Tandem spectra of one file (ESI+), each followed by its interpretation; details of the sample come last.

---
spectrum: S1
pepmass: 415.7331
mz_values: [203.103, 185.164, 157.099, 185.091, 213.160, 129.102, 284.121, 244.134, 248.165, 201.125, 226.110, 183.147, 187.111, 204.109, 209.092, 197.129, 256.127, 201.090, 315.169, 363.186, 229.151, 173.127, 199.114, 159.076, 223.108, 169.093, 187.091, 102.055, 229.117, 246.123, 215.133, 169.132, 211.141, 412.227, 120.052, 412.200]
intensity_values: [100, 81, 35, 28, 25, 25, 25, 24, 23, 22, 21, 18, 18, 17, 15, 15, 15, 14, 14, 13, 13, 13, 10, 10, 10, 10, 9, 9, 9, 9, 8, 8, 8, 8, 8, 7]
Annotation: Not annotated. It comes off at 1.5 min.

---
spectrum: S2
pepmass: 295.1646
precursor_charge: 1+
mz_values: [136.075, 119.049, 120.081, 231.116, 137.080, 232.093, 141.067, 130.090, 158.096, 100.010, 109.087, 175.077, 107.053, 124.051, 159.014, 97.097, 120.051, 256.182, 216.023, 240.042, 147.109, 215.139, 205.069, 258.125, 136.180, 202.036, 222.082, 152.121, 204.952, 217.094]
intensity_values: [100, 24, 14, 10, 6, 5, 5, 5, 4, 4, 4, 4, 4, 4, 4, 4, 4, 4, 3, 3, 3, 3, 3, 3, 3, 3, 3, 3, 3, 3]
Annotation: Ion C15H23N2O4+, likely [M+H]+ of C15H22N2O4; structure open. Class: Carboxylic acids and derivatives. Estimated probability 0.98. It comes off at 1.9 min.
Assigned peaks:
- 119.049 C8H7O+
- 120.081 C8H10N+
- 136.075 C8H10NO+
- 158.096 C11H12N+

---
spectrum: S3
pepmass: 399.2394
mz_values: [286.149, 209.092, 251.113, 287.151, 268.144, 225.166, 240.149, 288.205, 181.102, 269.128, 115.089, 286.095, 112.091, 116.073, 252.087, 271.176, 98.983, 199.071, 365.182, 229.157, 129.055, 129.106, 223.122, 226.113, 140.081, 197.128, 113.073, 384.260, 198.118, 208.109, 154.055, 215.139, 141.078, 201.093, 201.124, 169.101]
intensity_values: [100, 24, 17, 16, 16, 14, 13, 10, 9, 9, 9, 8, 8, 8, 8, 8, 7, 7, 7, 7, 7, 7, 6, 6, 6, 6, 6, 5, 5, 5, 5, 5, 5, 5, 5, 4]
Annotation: Not annotated. It comes off at 2.0 min.

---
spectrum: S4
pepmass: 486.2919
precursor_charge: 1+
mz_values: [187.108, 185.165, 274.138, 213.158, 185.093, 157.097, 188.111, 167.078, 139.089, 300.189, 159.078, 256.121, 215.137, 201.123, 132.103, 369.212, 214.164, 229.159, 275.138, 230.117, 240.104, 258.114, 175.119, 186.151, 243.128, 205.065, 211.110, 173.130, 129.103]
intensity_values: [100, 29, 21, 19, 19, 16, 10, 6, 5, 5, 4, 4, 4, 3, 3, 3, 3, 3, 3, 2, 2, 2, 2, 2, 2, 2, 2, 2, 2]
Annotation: Ion C22H40N5O7+, likely [M+H]+ of C22H39N5O7; structure open. Estimated probability 0.97. It comes off at 2.3 min.
Assigned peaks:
- 157.097 C7H13N2O2+
- 159.078 C6H11N2O3+
- 185.093 C8H13N2O3+
- 185.165 C10H21N2O+
- 187.108 C8H15N2O3+
Ranked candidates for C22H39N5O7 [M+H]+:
- CC(C)CC(NC(=O)C(N)C(C)C)C(=O)NC(CO)C(=O)N1CCCC1C(=O)NC(C)C(=O)O (0.30)
- CCC(C)C(NC(=O)C(N)C(C)C)C(=O)NC(CO)C(=O)N1CCCC1C(=O)NC(C)C(=O)O (in silico) (0.05)
- something else (0.65)

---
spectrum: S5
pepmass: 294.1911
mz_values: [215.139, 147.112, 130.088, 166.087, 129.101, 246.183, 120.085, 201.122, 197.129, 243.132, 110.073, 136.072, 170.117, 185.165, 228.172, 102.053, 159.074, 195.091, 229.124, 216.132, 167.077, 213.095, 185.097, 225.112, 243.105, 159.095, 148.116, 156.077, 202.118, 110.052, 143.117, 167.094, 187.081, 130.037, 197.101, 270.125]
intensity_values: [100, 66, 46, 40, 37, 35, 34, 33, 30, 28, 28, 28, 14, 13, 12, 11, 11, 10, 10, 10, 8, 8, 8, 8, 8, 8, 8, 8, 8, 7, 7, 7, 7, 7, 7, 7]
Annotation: Unknown. It comes off at 2.3 min.

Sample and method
Source given for the study: animalia
Instrument: maXis
Preparation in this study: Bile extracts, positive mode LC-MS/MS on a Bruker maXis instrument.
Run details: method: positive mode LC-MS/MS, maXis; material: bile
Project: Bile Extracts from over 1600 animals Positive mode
